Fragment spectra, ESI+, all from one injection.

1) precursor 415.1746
415.180;35% C23H27O7+ precursor
397.163;41%
383.152;14%
365.138;7% C22H21O5+
354.147;6%
273.112;69% C16H17O4+
243.102;34% C15H15O3+
233.080;20% C13H13O4+
219.102;100% C13H15O3+
217.086;18% C13H13O3+
213.092;27%
205.086;18% C12H13O3+
201.090;51% C13H13O2+
201.055;7% C12H9O3+
189.091;100% C12H13O2+
187.074;8%
181.050;41% C9H9O4+
175.075;16% C11H11O2+
174.068;30% C11H10O2+•
173.097;6% C12H13O+
169.065;8% C12H9O+
167.070;71% C9H11O3+
162.068;18% C10H10O2+•
161.096;27% C11H13O+
161.060;25% C10H9O2+
159.080;33% C11H11O+
158.072;7%
157.065;19% C11H9O+
151.075;9% C9H11O2+
151.039;7% C8H7O3+
147.044;6% C9H7O2+
141.069;9% C11H9+
137.060;73% C8H9O2+
131.085;26% C10H11+
129.070;14% C10H9+
107.049;34% C7H7O+
What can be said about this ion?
The ion is C23H27O7+. Confidence 0.99. Retention time: 3.5 min.

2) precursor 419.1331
389.123;67% C20H21O8+
235.060;20% C12H11O5+
208.071;7%
207.065;62% C11H11O4+
191.069;6% C11H11O3+
182.053;5%
181.049;64% C9H9O4+
179.071;8% C10H11O3+
167.070;8% C9H11O3+
167.034;100% C8H7O4+
153.055;54% C8H9O3+
147.044;6% C9H7O2+
140.022;4%
138.030;4%
137.060;5% C8H9O2+
107.049;11% C7H7O+
94.969;4%
Best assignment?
The ion is C21H23O9+. Confidence 0.97. Retention time: 3.5 min.

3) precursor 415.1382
415.134;4% C22H23O8+ precursor
397.165;14%
387.143;19% C21H23O7+
354.146;2%
273.112;17% C16H17O4+
243.101;5% C15H15O3+
233.081;28% C13H13O4+
225.092;2%
219.102;24% C13H15O3+
217.086;2%
213.091;5% C14H13O2+
205.086;12% C12H13O3+
201.091;7% C13H13O2+
201.055;20% C12H9O3+
195.065;3%
189.091;23% C12H13O2+
182.053;3%
181.049;60% C9H9O4+
175.075;5% C11H11O2+
174.067;9%
173.060;5% C11H9O2+
168.074;5%
167.070;100% C9H11O3+
162.067;6%
161.060;9% C10H9O2+
159.080;6% C11H11O+
157.065;4%
145.065;8% C10H9O+
141.070;2%
137.060;18% C8H9O2+
131.086;5% C10H11+
129.070;3%
125.060;4%
124.052;4%
107.049;31% C7H7O+
79.054;6% C6H7+
What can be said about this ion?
The ion is C22H23O8+. Confidence 0.99. Retention time: 3.6 min.
Possible structures (probability): 19% COc1cc(C=C(C=O)C(C=O)=Cc2cc(OC)c(O)c(OC)c2)cc(OC)c1O as [M+H]+; 7% C=C(C(=O)c1cc(OC)c(O)c(OC)c1)C(CO)C(=O)c1cc(OC)c(O)c(OC)c1 as [M+H-H2O]+; 4% COc1cc(C2OC(=O)C3C(c4cc(OC)c(O)c(OC)c4)OCC23)cc(OC)c1O as [M+H-H2O]+ (in silico); 70% none of these

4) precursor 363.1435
313.106;1%
271.096;6% C16H15O4+
193.049;10% C10H9O4+
183.065;3%
175.039;2%
166.058;4%
165.055;100% C9H9O3+
152.042;3%
151.039;77% C8H7O3+
147.044;1%
123.044;17% C7H7O2+
121.065;7% C8H9O+
119.049;1%
96.052;1%
95.049;36% C6H7O+
What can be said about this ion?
The ion is C19H23O7+. Likely class: Prenol lipids. Confidence 1.00. Retention time: 3.6 min.

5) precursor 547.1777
547.178;76% C25H32NaO12+ precursor
386.131;8%
385.126;100% C19H22NaO7+
370.137;2%
369.130;11% C19H22NaO6+
367.116;7% C19H20NaO6+
354.102;2%
353.100;38% C18H18NaO6+
352.047;1%
311.088;5% C16H16NaO5+
307.096;1%
205.047;1%
203.052;2%
189.052;1%
173.021;1%
165.054;6% C9H9O3+
137.060;9% C8H9O2+
61.064;1%
Which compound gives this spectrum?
Ion C25H32NaO12+, likely [M+Na]+ of C25H32O12; structure open. Likely class: Prenol lipids. Confidence 0.97. Retention time: 3.6 min.
Possible structures for C25H32O12 [M+Na]+ (probability): 50% Ligstroside, CC=C1C(OC2OC(CO)C(O)C(O)C2O)OC=C(C(=O)OC)C1CC(=O)OCCc1ccc(O)cc1; 4% CC=C1C(OC2OC(CO)C(O)C(O)C2O)OC=C(C(=O)OC)C1CC(=O)Oc1ccccc1CCO; 46% none of these

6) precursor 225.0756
225.073;1%
207.137;1%
203.065;1%
193.049;4% C10H9O4+
183.065;4% C9H11O4+
179.070;1%
167.071;5% C9H11O3+
166.058;4%
165.055;100% C9H9O3+
153.055;3%
152.042;3%
151.039;75% C8H7O3+
147.044;1%
139.039;3%
137.060;4% C8H9O2+
123.044;18% C7H7O2+
119.050;1%
109.065;2%
105.034;1%
96.052;1%
95.049;46% C6H7O+
93.070;1%
79.054;1%
Identity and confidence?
The ion is C11H13O5+. Confidence 1.00. Retention time: 3.6 min.

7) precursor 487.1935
487.193;100% C24H32NaO9+ precursor
457.181;3%
438.081;1%
413.153;2%
412.149;19% C21H25NaO7+•
397.126;3% C20H22NaO7+
394.139;3%
382.139;2% C20H23NaO6+•
363.121;1%
159.041;1% C8H8NaO2+
137.059;1%
Which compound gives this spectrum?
Ion C24H32NaO9+, likely [M+Na]+ of C24H32O9; structure open. Likely class: 2-arylbenzofuran flavonoids. Confidence 0.95. Retention time: 3.4 min.
Possible structures for C24H32O9 [M+Na]+ (probability): 49% COc1cc(C2Oc3c(OC)cc(CCCO)cc3C2CO)cc(OC)c1OC(CO)CO; 6% COc1cc(CC=Cc2cc(OC)c(OCC(O)CO)c(OC)c2)ccc1OCC(O)CO; 4% COc1cc(C2Oc3c(OC)cc(CCCO)cc3C2CO)cc(CO)c1OC(CO)CO; 41% none of these

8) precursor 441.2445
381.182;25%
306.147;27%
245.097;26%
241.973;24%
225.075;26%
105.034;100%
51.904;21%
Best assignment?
Unassigned. Retention time: 3.5 min.

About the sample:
Mass spectrometer: Q Exactive
Preparation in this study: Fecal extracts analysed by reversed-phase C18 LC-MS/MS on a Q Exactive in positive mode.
Run type: medium control
Title: ONR Primary - Rat - fecal
MassIVE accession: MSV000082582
